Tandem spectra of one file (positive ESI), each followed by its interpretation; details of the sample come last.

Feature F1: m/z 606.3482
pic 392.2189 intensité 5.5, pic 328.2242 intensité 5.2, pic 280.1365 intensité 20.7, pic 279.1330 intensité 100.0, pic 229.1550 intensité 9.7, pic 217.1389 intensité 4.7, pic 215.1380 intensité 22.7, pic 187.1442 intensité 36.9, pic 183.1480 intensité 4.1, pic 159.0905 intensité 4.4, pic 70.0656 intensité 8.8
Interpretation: Ion C30H48N5O8+, likely [M+H]+ of C30H47N5O8; structure open. Class: Polypeptides. Elutes at 3.6 min.
Peak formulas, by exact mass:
  70.0656: C4H8N+
  159.0905: C10H11N2+
  183.1480: C10H19N2O+
  187.1442: C9H19N2O2+
  215.1380: C10H19N2O3+
  229.1550: C11H21N2O3+
  279.1330: C14H19N2O4+

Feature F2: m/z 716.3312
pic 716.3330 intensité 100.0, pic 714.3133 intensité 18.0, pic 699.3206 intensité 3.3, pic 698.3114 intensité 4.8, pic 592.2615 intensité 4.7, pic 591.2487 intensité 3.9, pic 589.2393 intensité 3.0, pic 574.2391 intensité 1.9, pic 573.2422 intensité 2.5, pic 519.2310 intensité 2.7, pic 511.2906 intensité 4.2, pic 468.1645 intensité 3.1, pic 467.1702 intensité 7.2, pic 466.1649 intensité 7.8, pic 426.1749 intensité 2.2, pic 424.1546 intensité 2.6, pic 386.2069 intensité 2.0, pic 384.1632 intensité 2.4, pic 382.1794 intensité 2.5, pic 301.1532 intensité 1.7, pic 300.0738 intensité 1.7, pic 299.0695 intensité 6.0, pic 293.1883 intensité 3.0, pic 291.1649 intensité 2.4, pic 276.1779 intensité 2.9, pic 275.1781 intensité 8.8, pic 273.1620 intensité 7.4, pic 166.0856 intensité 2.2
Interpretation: Formula only (level 4): C36H42FN9O6, [M+H]+. Elutes at 4.4 min.
Peak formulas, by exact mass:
  166.0856: C9H12NO2+
  275.1781: C21H23+
  276.1779: C9H22N7O3+
  291.1649: C11H23N4O5+
  293.1883: C14H22FN6+
  299.0695: C20H11O3+
  384.1632: C14H22N7O6+
  573.2422: C34H30FN6O2+ (loss of C2H13N3O4)
  574.2391: C29H32N7O6+ (loss of C7H11FN2)
  589.2393: C28H31N9O6+•
  592.2615: C28H34N9O6+ (loss of C8H9F)
  716.3330: C36H43FN9O6+ (precursor)

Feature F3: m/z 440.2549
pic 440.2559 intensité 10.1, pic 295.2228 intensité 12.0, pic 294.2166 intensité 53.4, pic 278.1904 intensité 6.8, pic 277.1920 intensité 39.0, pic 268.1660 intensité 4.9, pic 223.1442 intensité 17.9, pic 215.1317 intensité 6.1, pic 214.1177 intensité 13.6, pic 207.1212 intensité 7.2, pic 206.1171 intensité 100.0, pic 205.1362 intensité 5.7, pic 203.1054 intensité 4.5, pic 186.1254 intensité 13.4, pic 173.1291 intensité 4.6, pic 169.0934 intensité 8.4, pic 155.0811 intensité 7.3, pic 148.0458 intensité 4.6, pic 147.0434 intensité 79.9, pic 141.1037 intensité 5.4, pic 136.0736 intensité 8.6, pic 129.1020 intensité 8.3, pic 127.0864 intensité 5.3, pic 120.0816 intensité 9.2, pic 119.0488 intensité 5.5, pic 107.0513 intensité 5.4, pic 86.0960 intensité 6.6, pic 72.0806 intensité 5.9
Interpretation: Ion C25H34N3O4+, likely [M+H]+ of C25H33N3O4; structure open. Class: Cinnamic acids and derivatives. Elutes at 3.1 min.
Ranked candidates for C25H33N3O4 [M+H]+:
  NCCCCN(CCCNC(=O)CCc1ccc(O)cc1)C(=O)C=Cc1ccc(O)cc1 (in silico) (0.13)
  O=C(C=Cc1ccc(O)cc1)NCCCCNCCCNC(=O)CCc1ccc(O)cc1 (in silico) (0.09)
  not listed (0.78)
Peak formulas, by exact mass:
  72.0806: C4H10N+
  86.0960: C5H12N+
  119.0488: C8H7O+
  127.0864: C6H11N2O+
  129.1020: C6H13N2O+
  147.0434: C9H7O2+
  155.0811: C7H11N2O2+
  173.1291: C8H17N2O2+
  206.1171: C12H16NO2+
  214.1177: C9H16N3O3+
  223.1442: C12H19N2O2+
  268.1660: C13H22N3O3+ (loss of C12H12O)
  278.1904: C20H24N+ (loss of C5H10N2O4)
  294.2166: C16H28N3O2+ (loss of C9H6O2)
  440.2559: C25H34N3O4+ (precursor)

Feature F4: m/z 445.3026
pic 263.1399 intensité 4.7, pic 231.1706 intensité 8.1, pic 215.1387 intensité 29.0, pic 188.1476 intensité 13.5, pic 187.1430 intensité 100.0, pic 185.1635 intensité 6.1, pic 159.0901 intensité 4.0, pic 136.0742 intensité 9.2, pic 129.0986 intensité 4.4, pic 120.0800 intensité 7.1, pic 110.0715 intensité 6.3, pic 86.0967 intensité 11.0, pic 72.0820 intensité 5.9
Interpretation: Ion C21H41N4O6+, likely [M+H]+ of C21H40N4O6; structure open. Elutes at 3.5 min.
Peak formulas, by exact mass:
  86.0967: C5H12N+
  110.0715: C5H8N3+
  120.0800: C8H10N+
  187.1430: C9H19N2O2+
  215.1387: C10H19N2O3+
  231.1706: C11H23N2O3+

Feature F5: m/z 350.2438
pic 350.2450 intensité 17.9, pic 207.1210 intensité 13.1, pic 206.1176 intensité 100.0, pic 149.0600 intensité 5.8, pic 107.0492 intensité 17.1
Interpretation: Ion C19H32N3O3+, likely [M+H]+ of C19H31N3O3; structure open. Elutes at 2.5 min.
Ranked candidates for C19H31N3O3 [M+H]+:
  CCC(=O)NCCCCNCCCNC(=O)CCc1ccc(O)cc1 (in silico) (0.17)
  not listed (0.83)
Peak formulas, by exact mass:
  107.0492: C7H7O+
  149.0600: C9H9O2+
  206.1176: C12H16NO2+ (loss of C7H16N2O)
  350.2450: C19H32N3O3+ (precursor)

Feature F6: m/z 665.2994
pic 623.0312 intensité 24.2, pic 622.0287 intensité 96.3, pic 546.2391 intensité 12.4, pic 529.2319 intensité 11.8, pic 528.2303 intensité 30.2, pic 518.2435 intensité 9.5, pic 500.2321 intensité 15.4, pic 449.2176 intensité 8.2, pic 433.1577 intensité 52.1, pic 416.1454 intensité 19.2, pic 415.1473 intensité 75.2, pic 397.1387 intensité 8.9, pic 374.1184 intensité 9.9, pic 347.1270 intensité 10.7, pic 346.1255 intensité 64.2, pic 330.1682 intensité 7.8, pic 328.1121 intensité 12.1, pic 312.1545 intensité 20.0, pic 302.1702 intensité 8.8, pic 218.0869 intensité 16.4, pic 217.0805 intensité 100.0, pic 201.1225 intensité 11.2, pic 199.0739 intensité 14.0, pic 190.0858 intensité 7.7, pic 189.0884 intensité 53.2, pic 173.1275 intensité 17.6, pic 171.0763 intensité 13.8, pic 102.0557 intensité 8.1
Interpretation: Ion C26H45N6O14+, likely [M+H]+ of C26H44N6O14; structure open. Class: Polypeptides. Elutes at 1.3 min.
Peak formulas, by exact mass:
  102.0557: C4H8NO2+
  171.0763: C7H11N2O3+
  173.1275: C8H17N2O2+
  189.0884: C8H9N6+
  190.0858: C11H12NO2+
  199.0739: C11H9N3O+•
  201.1225: C9H17N2O3+
  217.0805: C6H11N5O4+•
  302.1702: C13H24N3O5+
  312.1545: C14H22N3O5+
  374.1184: C14H20N3O9+
  415.1473: C18H25NO10+•
  433.1577: C18H27NO11+•
  500.2321: C20H38NO13+ (loss of C6H7N5O)
  528.2303: C22H34N5O10+ (loss of C4H11NO4)
  546.2391: C22H36N5O11+ (loss of C4H9NO3)

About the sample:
Organism: Mus musculus
Acquired on: impact
Sample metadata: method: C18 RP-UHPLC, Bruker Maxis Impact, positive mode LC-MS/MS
